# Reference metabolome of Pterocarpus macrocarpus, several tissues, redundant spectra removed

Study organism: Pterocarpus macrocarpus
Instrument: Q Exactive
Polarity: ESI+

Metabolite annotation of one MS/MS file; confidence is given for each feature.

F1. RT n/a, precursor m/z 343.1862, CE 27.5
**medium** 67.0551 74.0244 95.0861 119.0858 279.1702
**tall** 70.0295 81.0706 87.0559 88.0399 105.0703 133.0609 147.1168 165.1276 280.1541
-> C16H27N2O6+; most likely C16H26N2O6 as [M+H]+. No structure assigned. Class: Carboxylic acids and derivatives.
Peaks:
- m/z 280.1541 C15H22NO4+ loss of CH5NO2
- m/z 279.1702 C15H23N2O3+ loss of CH2O2 + H2O
- m/z 165.1276 C11H17O+ loss of C5H10N2O5
- m/z 147.1168 C11H15+ loss of C5H12N2O6
- m/z 133.0609 C4H9N2O3+
- m/z 119.0858 C9H11+
- m/z 105.0703 C8H9+
- m/z 95.0861 C7H11+
- m/z 88.0399 C3H6NO2+
- m/z 87.0559 C3H7N2O+
- m/z 81.0706 C6H9+
- m/z 74.0244 C2H4NO2+
- m/z 70.0295 C3H4NO+
- m/z 67.0551 C5H7+

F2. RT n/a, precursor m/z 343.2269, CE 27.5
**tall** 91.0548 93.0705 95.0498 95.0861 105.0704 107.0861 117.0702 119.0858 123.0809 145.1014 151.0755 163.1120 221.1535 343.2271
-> Ion formula C22H31O3+; adduct and structure open.
Peaks:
- m/z 343.2271 precursor
- m/z 221.1535 C14H21O2+ loss of C8H10O
- m/z 163.1120 C11H15O+ loss of C11H16O2
- m/z 151.0755 C9H11O2+ loss of C13H20O
- m/z 145.1014 C11H13+ loss of C11H18O3
- m/z 123.0809 C8H11O+
- m/z 119.0858 C9H11+
- m/z 117.0702 C9H9+
- m/z 107.0861 C8H11+
- m/z 105.0704 C8H9+
- m/z 95.0861 C7H11+
- m/z 95.0498 C6H7O+
- m/z 93.0705 C7H9+
- m/z 91.0548 C7H7+

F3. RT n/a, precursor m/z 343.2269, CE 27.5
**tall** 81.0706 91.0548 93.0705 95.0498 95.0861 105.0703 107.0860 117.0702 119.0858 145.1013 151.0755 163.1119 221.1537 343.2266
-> Ion formula C22H31O3+; adduct and structure open.
Peaks:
- m/z 343.2266 precursor
- m/z 221.1537 C14H21O2+ loss of C8H10O
- m/z 163.1119 C11H15O+ loss of C11H16O2
- m/z 151.0755 C9H11O2+ loss of C13H20O
- m/z 145.1013 C11H13+ loss of C11H18O3
- m/z 119.0858 C9H11+
- m/z 117.0702 C9H9+
- m/z 107.0860 C8H11+
- m/z 105.0703 C8H9+
- m/z 95.0861 C7H11+
- m/z 95.0498 C6H7O+
- m/z 93.0705 C7H9+
- m/z 91.0548 C7H7+
- m/z 81.0706 C6H9+

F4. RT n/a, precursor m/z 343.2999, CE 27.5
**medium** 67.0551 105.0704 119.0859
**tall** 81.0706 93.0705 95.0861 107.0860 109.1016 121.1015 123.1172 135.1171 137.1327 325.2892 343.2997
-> Ion formula C24H39O+; adduct and structure open. Class: Steroids and steroid derivatives.
Peaks:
- m/z 343.2997 precursor
- m/z 325.2892 C24H37+ loss of H2O
- m/z 137.1327 C10H17+
- m/z 135.1171 C10H15+
- m/z 123.1172 C9H15+
- m/z 121.1015 C9H13+
- m/z 119.0859 C9H11+
- m/z 109.1016 C8H13+
- m/z 107.0860 C8H11+
- m/z 105.0704 C8H9+
- m/z 95.0861 C7H11+
- m/z 93.0705 C7H9+
- m/z 81.0706 C6H9+
- m/z 67.0551 C5H7+

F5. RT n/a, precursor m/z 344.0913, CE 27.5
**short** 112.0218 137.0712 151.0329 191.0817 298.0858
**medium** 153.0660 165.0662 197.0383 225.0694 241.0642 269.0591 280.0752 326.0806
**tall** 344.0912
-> C13H18N3O6S+; most likely C13H17N3O6S as [M+H]+. No structure assigned.
Peaks:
- m/z 344.0912 precursor
- m/z 326.0806 C13H16N3O5S+ loss of H2O
- m/z 298.0858 C12H16N3O4S+ loss of CH2O2
- m/z 280.0752 C12H14N3O3S+ loss of CH2O2 + H2O
- m/z 269.0591 C11H13N2O4S+ loss of C2H5NO2
- m/z 241.0642 C10H13N2O3S+ loss of C3H5NO3
- m/z 225.0694 C10H13N2O2S+ loss of C3H5NO4
- m/z 197.0383 C8H9N2O2S+ loss of C5H9NO4
- m/z 191.0817 C10H11N2O2+ loss of C3H7NO4S
- m/z 165.0662 C8H9N2O2+ loss of C5H9NO4S
- m/z 153.0660 C7H9N2O2+ loss of C6H9NO4S
- m/z 151.0329 C7H7N2S+ loss of C6H11NO6
- m/z 137.0712 C7H9N2O+
- m/z 112.0218 C5H6NS+

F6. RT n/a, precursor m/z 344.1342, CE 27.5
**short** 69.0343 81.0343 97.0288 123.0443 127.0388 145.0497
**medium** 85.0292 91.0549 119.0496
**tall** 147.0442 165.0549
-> C15H22NO8+; most likely C15H18O8 as [M+NH4]+. No structure assigned. Class: Organooxygen compounds.
Peaks:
- m/z 165.0549 C9H9O3+ loss of C6H13NO5
- m/z 147.0442 C9H7O2+ loss of C6H15NO6
- m/z 119.0496 C8H7O+
- m/z 97.0288 C5H5O2+
- m/z 91.0549 C7H7+
- m/z 85.0292 C4H5O2+
Structure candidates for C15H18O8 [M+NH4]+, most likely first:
- O=C(O)C=Cc1ccc(OC2OC(CO)C(O)C(O)C2O)cc1: 0.30
- Coumaroyl Hexoside, O=C(C=Cc1ccc(O)cc1)OC1OC(CO)C(O)C(O)C1O: 0.08
- O=C(O)C=Cc1ccccc1OC1OC(CO)C(O)C(O)C1O: 0.05
- not listed: 0.57

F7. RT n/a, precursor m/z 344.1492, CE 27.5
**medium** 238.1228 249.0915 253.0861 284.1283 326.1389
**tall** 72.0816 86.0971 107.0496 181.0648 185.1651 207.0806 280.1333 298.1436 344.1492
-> C19H22NO5+; most likely C19H21NO5 as [M+H]+. No structure assigned.
Peaks:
- m/z 344.1492 precursor
- m/z 326.1389 C19H20NO4+ loss of H2O
- m/z 298.1436 C18H20NO3+ loss of CH2O2
- m/z 284.1283 C17H18NO3+ loss of C2H4O2
- m/z 280.1333 C18H18NO2+ loss of CH2O2 + H2O
- m/z 253.0861 C16H13O3+ loss of C3H9NO2
- m/z 249.0915 C17H13O2+ loss of C2H9NO3
- m/z 238.1228 C16H16NO+ loss of C3H6O4
- m/z 207.0806 C15H11O+ loss of C4H11NO4
- m/z 181.0648 C13H9O+ loss of C6H13NO4
- m/z 107.0496 C7H7O+
- m/z 86.0971 C5H12N+
- m/z 72.0816 C4H10N+

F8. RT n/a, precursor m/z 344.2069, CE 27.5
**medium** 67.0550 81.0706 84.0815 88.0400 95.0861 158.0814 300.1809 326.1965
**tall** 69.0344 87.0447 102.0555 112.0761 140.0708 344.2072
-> Ion formula C17H30NO6+; adduct and structure open.
Peaks:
- m/z 344.2072 precursor
- m/z 326.1965 C17H28NO5+ loss of H2O
- m/z 300.1809 C15H26NO5+ loss of C2H4O
- m/z 158.0814 C7H12NO3+ loss of C10H18O3
- m/z 140.0708 C7H10NO2+
- m/z 112.0761 C6H10NO+
- m/z 102.0555 C4H8NO2+
- m/z 95.0861 C7H11+
- m/z 88.0400 C3H6NO2+
- m/z 87.0447 C4H7O2+
- m/z 84.0815 C5H10N+
- m/z 81.0706 C6H9+
- m/z 69.0344 C4H5O+
- m/z 67.0550 C5H7+

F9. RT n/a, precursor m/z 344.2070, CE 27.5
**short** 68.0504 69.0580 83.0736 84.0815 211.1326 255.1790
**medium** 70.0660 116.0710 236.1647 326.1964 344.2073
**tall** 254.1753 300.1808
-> Ion formula C17H30NO6+; adduct and structure open.
Peaks:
- m/z 344.2073 precursor
- m/z 326.1964 C17H28NO5+ loss of H2O
- m/z 300.1808 C15H26NO5+ loss of C2H4O
- m/z 254.1753 C14H24NO3+ loss of C3H6O3
- m/z 236.1647 C14H22NO2+ loss of C3H8O4
- m/z 116.0710 C5H10NO2+
- m/z 70.0660 C4H8N+

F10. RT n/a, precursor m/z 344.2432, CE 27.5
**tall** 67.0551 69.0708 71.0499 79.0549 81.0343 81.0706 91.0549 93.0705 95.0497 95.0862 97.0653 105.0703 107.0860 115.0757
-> C18H34NO5+; most likely C18H30O5 as [M+NH4]+. No structure assigned.
Peaks:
- m/z 115.0757 C6H11O2+
- m/z 107.0860 C8H11+
- m/z 105.0703 C8H9+
- m/z 97.0653 C6H9O+
- m/z 95.0862 C7H11+
- m/z 95.0497 C6H7O+
- m/z 93.0705 C7H9+
- m/z 91.0549 C7H7+
- m/z 81.0706 C6H9+
- m/z 81.0343 C5H5O+
- m/z 79.0549 C6H7+
- m/z 71.0499 C4H7O+
- m/z 69.0708 C5H9+
- m/z 67.0551 C5H7+

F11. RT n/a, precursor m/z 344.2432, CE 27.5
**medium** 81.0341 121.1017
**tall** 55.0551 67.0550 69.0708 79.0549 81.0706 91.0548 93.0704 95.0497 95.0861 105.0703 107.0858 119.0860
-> C18H34NO5+; most likely C18H30O5 as [M+NH4]+. No structure assigned.
Peaks:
- m/z 121.1017 C9H13+
- m/z 119.0860 C9H11+
- m/z 107.0858 C8H11+
- m/z 105.0703 C8H9+
- m/z 95.0861 C7H11+
- m/z 95.0497 C6H7O+
- m/z 93.0704 C7H9+
- m/z 91.0548 C7H7+
- m/z 81.0706 C6H9+
- m/z 81.0341 C5H5O+
- m/z 79.0549 C6H7+
- m/z 69.0708 C5H9+
- m/z 67.0550 C5H7+
- m/z 55.0551 C4H7+

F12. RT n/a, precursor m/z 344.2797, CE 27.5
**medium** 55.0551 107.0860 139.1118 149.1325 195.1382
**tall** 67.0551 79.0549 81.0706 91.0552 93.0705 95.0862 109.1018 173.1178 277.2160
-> Ion formula C19H38NO4+; adduct and structure open.
Peaks:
- m/z 277.2160 C18H29O2+ loss of CH9NO2
- m/z 173.1178 C9H17O3+ loss of C10H21NO
- m/z 149.1325 C11H17+ loss of C8H21NO4
- m/z 139.1118 C9H15O+
- m/z 109.1018 C8H13+
- m/z 107.0860 C8H11+
- m/z 95.0862 C7H11+
- m/z 93.0705 C7H9+
- m/z 91.0552 C7H7+
- m/z 81.0706 C6H9+
- m/z 79.0549 C6H7+
- m/z 67.0551 C5H7+
- m/z 55.0551 C4H7+

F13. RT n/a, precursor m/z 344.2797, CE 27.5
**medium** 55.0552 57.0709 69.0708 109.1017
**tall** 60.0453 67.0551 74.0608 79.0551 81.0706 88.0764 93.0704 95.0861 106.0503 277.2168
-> Ion formula C19H38NO4+; adduct and structure open.
Peaks:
- m/z 277.2168 C18H29O2+ loss of CH9NO2
- m/z 109.1017 C8H13+
- m/z 106.0503 C3H8NO3+
- m/z 95.0861 C7H11+
- m/z 93.0704 C7H9+
- m/z 88.0764 C4H10NO+
- m/z 81.0706 C6H9+
- m/z 79.0551 C6H7+
- m/z 74.0608 C3H8NO+
- m/z 69.0708 C5H9+
- m/z 67.0551 C5H7+
- m/z 60.0453 C2H6NO+
- m/z 57.0709 C4H9+
- m/z 55.0552 C4H7+

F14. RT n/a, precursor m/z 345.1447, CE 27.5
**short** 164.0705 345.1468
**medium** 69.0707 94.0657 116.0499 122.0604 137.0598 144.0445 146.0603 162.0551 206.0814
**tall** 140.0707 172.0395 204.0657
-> C18H21N2O5+ fits the precursor and fragments; [M+H]+ of C18H20N2O5. Structure not assigned.
Peaks:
- m/z 345.1468 precursor
- m/z 206.0814 C11H12NO3+ loss of C7H9NO2
- m/z 204.0657 C11H10NO3+ loss of C7H11NO2
- m/z 172.0395 C10H6NO2+ loss of C8H15NO3
- m/z 164.0705 C9H10NO2+ loss of C9H11NO3
- m/z 162.0551 C9H8NO2+ loss of C9H13NO3
- m/z 146.0603 C9H8NO+ loss of C9H13NO4
- m/z 144.0445 C9H6NO+
- m/z 140.0707 C7H10NO2+
- m/z 137.0598 C8H9O2+
- m/z 122.0604 C7H8NO+
- m/z 116.0499 C8H6N+
- m/z 94.0657 C6H8N+
- m/z 69.0707 C5H9+

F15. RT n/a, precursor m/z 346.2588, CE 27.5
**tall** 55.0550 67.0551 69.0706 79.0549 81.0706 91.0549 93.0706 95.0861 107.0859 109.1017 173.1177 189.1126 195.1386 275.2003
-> C18H36NO5+; most likely C18H32O5 as [M+NH4]+. No structure assigned.
Peaks:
- m/z 189.1126 C9H17O4+ loss of C9H19NO
- m/z 173.1177 C9H17O3+ loss of C9H19NO2
- m/z 109.1017 C8H13+
- m/z 107.0859 C8H11+
- m/z 95.0861 C7H11+
- m/z 93.0706 C7H9+
- m/z 91.0549 C7H7+
- m/z 81.0706 C6H9+
- m/z 79.0549 C6H7+
- m/z 69.0706 C5H9+
- m/z 67.0551 C5H7+
- m/z 55.0550 C4H7+

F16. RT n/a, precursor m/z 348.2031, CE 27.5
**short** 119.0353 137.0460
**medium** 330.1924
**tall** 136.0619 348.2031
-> C17H26N5O3+; most likely C17H25N5O3 as [M+H]+. No structure assigned.
Peaks:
- m/z 348.2031 precursor
- m/z 136.0619 C5H6N5+
Structure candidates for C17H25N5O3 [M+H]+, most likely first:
- O=C(O)CCCCCCCCCCC(=O)Nc1ncnc2nc[nH]c12 (in silico): 0.16
- not listed: 0.84

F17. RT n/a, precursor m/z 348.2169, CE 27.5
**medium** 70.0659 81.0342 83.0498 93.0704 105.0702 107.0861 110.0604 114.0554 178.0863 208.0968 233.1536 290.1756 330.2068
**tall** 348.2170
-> Ion formula C20H30NO4+; adduct and structure open.
Peaks:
- m/z 348.2170 precursor
- m/z 330.2068 C20H28NO3+ loss of H2O
- m/z 290.1756 C17H24NO3+ loss of C3H6O
- m/z 233.1536 C15H21O2+ loss of C5H9NO2
- m/z 208.0968 C11H14NO3+ loss of C9H16O
- m/z 178.0863 C10H12NO2+ loss of C10H18O2
- m/z 114.0554 C5H8NO2+
- m/z 110.0604 C6H8NO+
- m/z 107.0861 C8H11+
- m/z 105.0702 C8H9+
- m/z 93.0704 C7H9+
- m/z 83.0498 C5H7O+
- m/z 81.0342 C5H5O+
- m/z 70.0659 C4H8N+

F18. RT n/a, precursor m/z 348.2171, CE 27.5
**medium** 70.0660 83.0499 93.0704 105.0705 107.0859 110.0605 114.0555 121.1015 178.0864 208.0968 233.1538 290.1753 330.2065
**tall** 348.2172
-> Ion formula C20H30NO4+; adduct and structure open.
Peaks:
- m/z 348.2172 precursor
- m/z 330.2065 C20H28NO3+ loss of H2O
- m/z 290.1753 C17H24NO3+ loss of C3H6O
- m/z 233.1538 C15H21O2+ loss of C5H9NO2
- m/z 208.0968 C11H14NO3+ loss of C9H16O
- m/z 178.0864 C10H12NO2+ loss of C10H18O2
- m/z 121.1015 C9H13+
- m/z 114.0555 C5H8NO2+
- m/z 110.0605 C6H8NO+
- m/z 107.0859 C8H11+
- m/z 105.0705 C8H9+
- m/z 93.0704 C7H9+
- m/z 83.0499 C5H7O+
- m/z 70.0660 C4H8N+

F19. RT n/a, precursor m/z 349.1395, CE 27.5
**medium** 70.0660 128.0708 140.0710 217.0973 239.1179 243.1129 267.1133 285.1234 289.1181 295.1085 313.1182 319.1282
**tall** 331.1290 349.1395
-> C17H21N2O6+; most likely C17H20N2O6 as [M+H]+. No structure assigned.
Peaks:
- m/z 349.1395 precursor
- m/z 331.1290 C17H19N2O5+ loss of H2O
- m/z 313.1182 C17H17N2O4+ loss of 2 H2O
- m/z 295.1085 C17H15N2O3+ loss of 3 H2O
- m/z 285.1234 C16H17N2O3+ loss of CH2O2 + H2O
- m/z 267.1133 C16H15N2O2+ loss of CH6O4
- m/z 243.1129 C14H15N2O2+ loss of C3H6O4
- m/z 239.1179 C15H15N2O+ loss of C2H6O5
- m/z 217.0973 C12H13N2O2+ loss of C5H8O4
- m/z 140.0710 C7H10NO2+
- m/z 128.0708 C6H10NO2+
- m/z 70.0660 C4H8N+

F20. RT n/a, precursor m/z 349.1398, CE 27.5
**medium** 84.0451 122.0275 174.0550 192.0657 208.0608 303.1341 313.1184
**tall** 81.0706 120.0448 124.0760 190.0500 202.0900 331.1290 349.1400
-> C17H21N2O6+; most likely C17H20N2O6 as [M+H]+. No structure assigned.
Peaks:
- m/z 349.1400 precursor
- m/z 331.1290 C17H19N2O5+ loss of H2O
- m/z 313.1184 C17H17N2O4+ loss of 2 H2O
- m/z 303.1341 C16H19N2O4+ loss of CH2O2
- m/z 208.0608 C10H10NO4+ loss of C7H11NO2
- m/z 192.0657 C10H10NO3+ loss of C7H11NO3
- m/z 190.0500 C10H8NO3+ loss of C7H13NO3
- m/z 174.0550 C10H8NO2+ loss of C7H13NO4
- m/z 124.0760 C7H10NO+
- m/z 120.0448 C7H6NO+
- m/z 84.0451 C4H6NO+
- m/z 81.0706 C6H9+
